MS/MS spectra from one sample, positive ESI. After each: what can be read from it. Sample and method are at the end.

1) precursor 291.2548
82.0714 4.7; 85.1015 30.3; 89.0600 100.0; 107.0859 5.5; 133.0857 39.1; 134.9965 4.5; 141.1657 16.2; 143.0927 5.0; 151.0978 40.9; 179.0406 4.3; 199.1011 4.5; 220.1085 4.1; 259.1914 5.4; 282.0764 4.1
C16H35O4+; most likely C16H34O4 as [M+H]+. No structure assigned. Confidence 0.95. It comes off at 4.3 min.
Possible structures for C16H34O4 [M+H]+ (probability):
2-[2-(2-decoxyethoxy)ethoxy]ethanol, CCCCCCCCCCOCCOCCOCCO (30%)
2-[2-[2-(8-methylnonoxy)ethoxy]ethoxy]ethanol, CC(C)CCCCCCCOCCOCCOCCO (16%)
2-[2-[2-(7-methylnonoxy)ethoxy]ethoxy]ethanol, CCC(C)CCCCCCOCCOCCOCCO (6%)
2-[2-[2-(3-methylnonoxy)ethoxy]ethoxy]ethanol, CCCCCCC(C)CCOCCOCCOCCO (6%)
none of these (42%)
Fragment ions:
85.1015 C6H13+
107.0859 C8H11+ (C8H24O4 lost)
151.0978 C6H15O4+ (C10H20 lost)

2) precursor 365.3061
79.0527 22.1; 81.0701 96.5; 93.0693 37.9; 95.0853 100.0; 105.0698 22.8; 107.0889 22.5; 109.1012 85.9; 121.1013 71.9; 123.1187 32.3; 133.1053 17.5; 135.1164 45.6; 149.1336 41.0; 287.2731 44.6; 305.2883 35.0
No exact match. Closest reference: Avocadene 1-acetate, C=CCCCCCCCCCCCC(O)CC(O)COC(C)=O ([M+H-H2O]+ 311.2581), shifted by +54.0470 (+C4H6). (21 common, 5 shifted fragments) That gives C23H41O3+. The scaffold is a hypothesis. It comes off at 5.9 min.
Fragment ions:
81.0701 C6H9+
93.0693 C7H9+
95.0853 C7H11+
105.0698 C8H9+
109.1012 C8H13+
121.1013 C9H13+
135.1164 C10H15+
149.1336 C11H17+
287.2731 C21H35+ (C2H6O3 lost)

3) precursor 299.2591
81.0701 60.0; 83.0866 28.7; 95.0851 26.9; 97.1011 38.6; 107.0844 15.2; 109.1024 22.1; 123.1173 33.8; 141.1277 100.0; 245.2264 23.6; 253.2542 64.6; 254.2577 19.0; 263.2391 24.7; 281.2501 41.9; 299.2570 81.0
The ion is C18H35O3+. Confidence 1.00. It comes off at 5.3 min.
Fragment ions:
81.0701 C6H9+
83.0866 C6H11+
95.0851 C7H11+
97.1011 C7H13+
109.1024 C8H13+ (C10H22O3 lost)
123.1173 C9H15+ (C9H20O3 lost)
141.1277 C9H17O+ (C9H18O2 lost)
245.2264 C18H29+ (3 H2O lost)
253.2542 C17H33O+ (CH2O2 lost)
263.2391 C18H31O+ (2 H2O lost)
281.2501 C18H33O2+ (H2O lost)
299.2570 C18H35O3+ (precursor)

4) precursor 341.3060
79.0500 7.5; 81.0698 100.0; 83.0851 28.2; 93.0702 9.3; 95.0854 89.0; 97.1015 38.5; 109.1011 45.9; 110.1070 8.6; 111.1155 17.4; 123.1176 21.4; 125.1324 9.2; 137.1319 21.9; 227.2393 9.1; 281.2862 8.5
The ion is C21H41O3+. Confidence 0.99. It comes off at 6.3 min.
Fragment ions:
81.0698 C6H9+
83.0851 C6H11+
93.0702 C7H9+
95.0854 C7H11+
97.1015 C7H13+
109.1011 C8H13+
123.1176 C9H15+
125.1324 C9H17+
137.1319 C10H17+
281.2862 C19H37O+ (C2H4O2 lost)

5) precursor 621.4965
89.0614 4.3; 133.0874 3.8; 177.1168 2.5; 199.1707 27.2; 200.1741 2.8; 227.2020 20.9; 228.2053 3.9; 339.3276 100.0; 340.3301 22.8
C34H69O9+; most likely C34H68O9 as [M+H]+. No structure assigned. Confidence 0.97. It comes off at 7.2 min.
Possible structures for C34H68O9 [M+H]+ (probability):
CCCCCCCCCCCCCCCCCCCC(=O)OCCOCCOCCOCCOCCOCCOCCO (in silico) (19%)
none of these (81%)
Fragment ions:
199.1707 C12H23O2+
227.2020 C14H27O2+
339.3276 C22H43O2+

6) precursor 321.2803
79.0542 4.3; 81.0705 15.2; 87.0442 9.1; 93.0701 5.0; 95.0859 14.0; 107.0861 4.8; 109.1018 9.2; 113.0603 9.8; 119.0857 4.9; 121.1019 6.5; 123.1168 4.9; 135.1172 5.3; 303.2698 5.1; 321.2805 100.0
The ion is C21H37O2+. Confidence 1.00. It comes off at 5.4 min.
Fragment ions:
79.0542 C6H7+
81.0705 C6H9+
87.0442 C4H7O2+
93.0701 C7H9+
95.0859 C7H11+
107.0861 C8H11+
109.1018 C8H13+
113.0603 C6H9O2+
119.0857 C9H11+
121.1019 C9H13+
123.1168 C9H15+ (C12H22O2 lost)
135.1172 C10H15+ (C11H22O2 lost)
303.2698 C21H35O+ (H2O lost)
321.2805 C21H37O2+ (precursor)

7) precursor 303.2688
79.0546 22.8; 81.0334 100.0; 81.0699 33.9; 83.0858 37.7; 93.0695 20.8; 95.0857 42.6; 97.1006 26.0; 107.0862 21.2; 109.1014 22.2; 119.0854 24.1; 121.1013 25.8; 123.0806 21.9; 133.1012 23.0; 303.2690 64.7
The ion is C21H35O+. Confidence 1.00. It comes off at 5.9 min.
Possible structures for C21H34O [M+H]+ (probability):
2-[(8Z,11Z)-heptadeca-8,11-dienyl]furan, CCCCCC=CCC=CCCCCCCCc1ccco1 (11%)
none of these (89%)
Fragment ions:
79.0546 C6H7+
81.0334 C5H5O+
81.0699 C6H9+
83.0858 C6H11+
93.0695 C7H9+
95.0857 C7H11+
97.1006 C7H13+
107.0862 C8H11+ (C13H24O lost)
109.1014 C8H13+ (C13H22O lost)
119.0854 C9H11+ (C12H24O lost)
121.1013 C9H13+ (C12H22O lost)
123.0806 C8H11O+ (C13H24 lost)
133.1012 C10H13+ (C11H22O lost)
303.2690 C21H35O+ (precursor)

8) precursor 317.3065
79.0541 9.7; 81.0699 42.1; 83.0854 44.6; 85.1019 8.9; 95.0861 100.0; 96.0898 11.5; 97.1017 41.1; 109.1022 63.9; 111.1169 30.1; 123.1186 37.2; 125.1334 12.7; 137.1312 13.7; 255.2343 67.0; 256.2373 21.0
C19H41O3+; most likely C19H40O3 as [M+H]+. No structure assigned. Confidence 0.98. It comes off at 5.6 min.
Fragment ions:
79.0541 C6H7+
81.0699 C6H9+
83.0854 C6H11+
85.1019 C6H13+
95.0861 C7H11+
97.1017 C7H13+
109.1022 C8H13+
111.1169 C8H15+
125.1334 C9H17+ (C10H24O3 lost)
255.2343 C16H31O2+ (C3H10O lost)

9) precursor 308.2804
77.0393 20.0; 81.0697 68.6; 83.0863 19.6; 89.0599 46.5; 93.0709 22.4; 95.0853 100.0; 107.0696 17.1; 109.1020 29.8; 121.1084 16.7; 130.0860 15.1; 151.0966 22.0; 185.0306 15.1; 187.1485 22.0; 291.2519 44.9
The ion is C16H38NO4+. Another ion of the same compound would help confirm this. Confidence 0.93. It comes off at 4.3 min.
Fragment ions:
77.0393 C6H5+
81.0697 C6H9+
83.0863 C6H11+
93.0709 C7H9+
95.0853 C7H11+
107.0696 C4H11O3+
109.1020 C8H13+ (C8H25NO4 lost)
151.0966 C6H15O4+ (C10H23N lost)
291.2519 C16H35O4+ (NH3 lost)

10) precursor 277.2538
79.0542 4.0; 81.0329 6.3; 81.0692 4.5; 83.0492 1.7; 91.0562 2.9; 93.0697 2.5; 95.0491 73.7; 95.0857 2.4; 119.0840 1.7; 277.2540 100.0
The ion is C19H33O+. Confidence 0.99. It comes off at 6.0 min.
Possible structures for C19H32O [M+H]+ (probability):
2-pentadec-14-enylfuran, C=CCCCCCCCCCCCCCc1ccco1 (11%)
none of these (89%)
Fragment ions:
79.0542 C6H7+ (C13H26O lost)
81.0329 C5H5O+ (C14H28 lost)
81.0692 C6H9+ (C13H24O lost)
95.0491 C6H7O+ (C13H26 lost)
277.2540 C19H33O+ (precursor)

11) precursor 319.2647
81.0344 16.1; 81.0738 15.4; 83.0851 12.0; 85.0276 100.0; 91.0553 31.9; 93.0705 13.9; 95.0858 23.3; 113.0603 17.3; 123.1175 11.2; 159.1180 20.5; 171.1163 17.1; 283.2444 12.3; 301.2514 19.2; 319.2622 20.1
The ion is C21H35O2+. Confidence 0.93. It comes off at 5.8 min.
Fragment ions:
81.0344 C5H5O+
83.0851 C6H11+
85.0276 C4H5O2+
91.0553 C7H7+
93.0705 C7H9+
95.0858 C7H11+
113.0603 C6H9O2+
123.1175 C9H15+ (C12H20O2 lost)
159.1180 C12H15+ (C9H20O2 lost)
171.1163 C13H15+ (C8H20O2 lost)
283.2444 C21H31+ (2 H2O lost)
319.2622 C21H35O2+ (precursor)

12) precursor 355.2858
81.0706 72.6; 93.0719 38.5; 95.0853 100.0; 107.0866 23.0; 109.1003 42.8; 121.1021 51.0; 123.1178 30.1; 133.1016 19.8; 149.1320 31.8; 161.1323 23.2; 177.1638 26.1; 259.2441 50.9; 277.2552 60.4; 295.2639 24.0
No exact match. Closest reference: Avocadene 2-acetate, C=CCCCCCCCCCCCC(O)CC(CO)OC(C)=O ([M+H]+ 329.2686), shifted by +26.0157 (+C2H2). 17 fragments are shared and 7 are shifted. So [M+H]+ of C21H38O4. Treat the relationship as a lead only. It comes off at 5.4 min.
Fragment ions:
81.0706 C6H9+
95.0853 C7H11+
107.0866 C8H11+
121.1021 C9H13+
123.1178 C9H15+
133.1016 C10H13+
149.1320 C11H17+
161.1323 C12H17+ (C9H22O4 lost)
177.1638 C13H21+ (C8H18O4 lost)
259.2441 C19H31+ (C2H8O4 lost)
277.2552 C19H33O+ (C2H6O3 lost)
295.2639 C19H35O2+ (C2H4O2 lost)

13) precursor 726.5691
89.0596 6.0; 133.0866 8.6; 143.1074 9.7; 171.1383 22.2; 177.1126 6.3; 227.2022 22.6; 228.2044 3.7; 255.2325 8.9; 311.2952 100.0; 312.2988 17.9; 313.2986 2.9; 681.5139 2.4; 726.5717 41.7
C38H80NO11+; most likely C38H76O11 as [M+NH4]+. No structure assigned. Likely class: Fatty Acyls. Confidence 0.96. It comes off at 6.5 min.
Possible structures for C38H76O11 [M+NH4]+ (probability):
CCCCCCCCCCCCCCCCCC(=O)OCCOCCOCCOCCOCCOCCOCCOCCOCCOCC (49%)
CCCCCCCCCCCCOCCOCCOCCOCCOCCOCCOCCOCCOCCOC(=O)CCCCCCC (10%)
CCCCCCCCC=CCCCCCCCCOCCOCCOCCOCCOCCOCCOCCOCCOCCOCCO (9%)
CCCCCCCCCCCC(=O)OCCOCCOCCOCCOCCOCCOCCOCCOCCOCCCCCCCC (3%)
none of these (29%)
Fragment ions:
143.1074 C8H15O2+
171.1383 C10H19O2+
227.2022 C14H27O2+
255.2325 C16H31O2+
311.2952 C20H39O2+
726.5717 C38H80NO11+ (precursor)

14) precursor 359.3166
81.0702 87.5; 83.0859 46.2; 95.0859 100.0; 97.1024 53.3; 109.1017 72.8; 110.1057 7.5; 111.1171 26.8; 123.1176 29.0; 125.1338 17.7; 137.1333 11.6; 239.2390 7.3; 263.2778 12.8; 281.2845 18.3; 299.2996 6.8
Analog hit: 2,4-dihydroxyheptadecyl acetate | CCCCCCCCCCCCCC(O)CC(O)COC(C)=O | [M+H]+ | delta +28.0313 | +C2H4. (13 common, 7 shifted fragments) That gives C21H42O4 ([M+H]+). Reads as C2H4 more (chain two carbons longer, or two methyls). Treat the relationship as a lead only. It comes off at 6.3 min.
Fragment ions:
81.0702 C6H9+
83.0859 C6H11+
95.0859 C7H11+
97.1024 C7H13+
109.1017 C8H13+
111.1171 C8H15+
123.1176 C9H15+
125.1338 C9H17+
137.1333 C10H17+
281.2845 C19H37O+ (C2H6O3 lost)

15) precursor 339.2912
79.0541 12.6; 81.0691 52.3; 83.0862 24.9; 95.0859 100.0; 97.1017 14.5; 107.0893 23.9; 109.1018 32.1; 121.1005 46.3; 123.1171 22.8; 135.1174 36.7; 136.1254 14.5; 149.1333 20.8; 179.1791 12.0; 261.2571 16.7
The ion is C21H39O3+. Confidence 1.00. It comes off at 5.8 min.
Fragment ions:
79.0541 C6H7+
81.0691 C6H9+
83.0862 C6H11+
95.0859 C7H11+
97.1017 C7H13+
109.1018 C8H13+
121.1005 C9H13+
123.1171 C9H15+
135.1174 C10H15+
149.1333 C11H17+ (C10H22O3 lost)
179.1791 C13H23+ (C8H16O3 lost)
261.2571 C19H33+ (C2H6O3 lost)

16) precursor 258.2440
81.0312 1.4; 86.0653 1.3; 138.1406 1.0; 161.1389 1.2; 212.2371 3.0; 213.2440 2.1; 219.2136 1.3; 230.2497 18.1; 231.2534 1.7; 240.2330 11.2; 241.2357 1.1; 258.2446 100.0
C15H32NO2+; most likely C15H31NO2 as [M+H]+. No structure assigned. Confidence 0.93. It comes off at 4.4 min.
Fragment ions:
212.2371 C14H30N+ (CH2O2 lost)
230.2497 C14H32NO+ (CO lost)
240.2330 C15H30NO+ (H2O lost)
258.2446 C15H32NO2+ (precursor)

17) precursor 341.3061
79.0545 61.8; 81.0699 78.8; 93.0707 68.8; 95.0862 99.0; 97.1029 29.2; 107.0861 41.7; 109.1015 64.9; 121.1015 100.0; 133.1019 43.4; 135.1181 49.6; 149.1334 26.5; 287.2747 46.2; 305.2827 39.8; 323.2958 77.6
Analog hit: heptadeca-6,16-diene-1,2,4-triol | C=CCCCCCCCCC=CCC(O)CC(O)CO | [M+H]+ | delta +56.0626 | +C4H8. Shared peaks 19, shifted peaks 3. That gives C21H40O3 ([M+H]+). The scaffold is a hypothesis. It comes off at 5.2 min.
Fragment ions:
79.0545 C6H7+
81.0699 C6H9+
93.0707 C7H9+
95.0862 C7H11+
107.0861 C8H11+
109.1015 C8H13+
121.1015 C9H13+
133.1019 C10H13+
135.1181 C10H15+
149.1334 C11H17+ (C10H24O3 lost)
287.2747 C21H35+ (3 H2O lost)
305.2827 C21H37O+ (2 H2O lost)
323.2958 C21H39O2+ (H2O lost)

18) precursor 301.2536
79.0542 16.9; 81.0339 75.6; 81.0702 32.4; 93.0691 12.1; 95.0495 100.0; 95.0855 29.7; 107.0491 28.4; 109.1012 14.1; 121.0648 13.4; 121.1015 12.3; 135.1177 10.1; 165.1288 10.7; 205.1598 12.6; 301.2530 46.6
The ion is C21H33O+. Confidence 0.99. It comes off at 5.6 min.
Possible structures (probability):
2-[(1E,8Z,11Z)-heptadeca-1,8,11-trienyl]furan, CCCCCC=CCC=CCCCCCC=Cc1ccco1 as [M+H]+ (44%)
1,4-Epoxy-16-hydroxyheneicos-1,3,12,14-tetraene, CCCCCC(O)C=CC=CCCCCCCCc1ccco1 as [M+H-H2O]+ (9%)
none of these (47%)
Fragment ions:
79.0542 C6H7+
81.0339 C5H5O+
81.0702 C6H9+
93.0691 C7H9+
95.0495 C6H7O+
95.0855 C7H11+
107.0491 C7H7O+ (C14H26 lost)
109.1012 C8H13+ (C13H20O lost)
121.0648 C8H9O+ (C13H24 lost)
121.1015 C9H13+ (C12H20O lost)
135.1177 C10H15+ (C11H18O lost)
165.1288 C11H17O+ (C10H16 lost)
205.1598 C14H21O+ (C7H12 lost)
301.2530 C21H33O+ (precursor)

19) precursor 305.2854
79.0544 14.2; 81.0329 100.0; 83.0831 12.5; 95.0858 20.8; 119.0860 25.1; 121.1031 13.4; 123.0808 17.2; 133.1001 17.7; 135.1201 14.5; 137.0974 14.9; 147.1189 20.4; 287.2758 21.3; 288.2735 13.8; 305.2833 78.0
The ion is C21H37O+. Confidence 1.00. It comes off at 6.4 min.
Fragment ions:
79.0544 C6H7+
81.0329 C5H5O+
95.0858 C7H11+
119.0860 C9H11+ (C12H26O lost)
123.0808 C8H11O+ (C13H26 lost)
137.0974 C9H13O+ (C12H24 lost)
287.2758 C21H35+ (H2O lost)
305.2833 C21H37O+ (precursor)

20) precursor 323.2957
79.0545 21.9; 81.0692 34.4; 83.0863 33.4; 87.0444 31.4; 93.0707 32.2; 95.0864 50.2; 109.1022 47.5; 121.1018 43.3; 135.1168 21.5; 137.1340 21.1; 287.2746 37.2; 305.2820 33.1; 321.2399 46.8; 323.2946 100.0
The ion is C21H39O2+. Confidence 0.99. Co-elutes with scan 17, which gives this ion as a fragment: possibly formed in the source. It comes off at 5.2 min.
Fragment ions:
79.0545 C6H7+
81.0692 C6H9+
83.0863 C6H11+
87.0444 C4H7O2+
93.0707 C7H9+
95.0864 C7H11+
109.1022 C8H13+
121.1018 C9H13+
135.1168 C10H15+ (C11H24O2 lost)
137.1340 C10H17+ (C11H22O2 lost)
287.2746 C21H35+ (2 H2O lost)
323.2946 C21H39O2+ (precursor)

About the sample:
Species: Homo sapiens
Mass spectrometer: maXis
Study design: Fecal swab extracts from American Gut participants were profiled by untargeted LC-MS/MS. The design compares people who eat more than 30 types of plants per week with those who eat fewer than 10.
Material: feces (swab extract)
Extract: 90% ethanol-water
Data set: AMG Veg 500 09222016
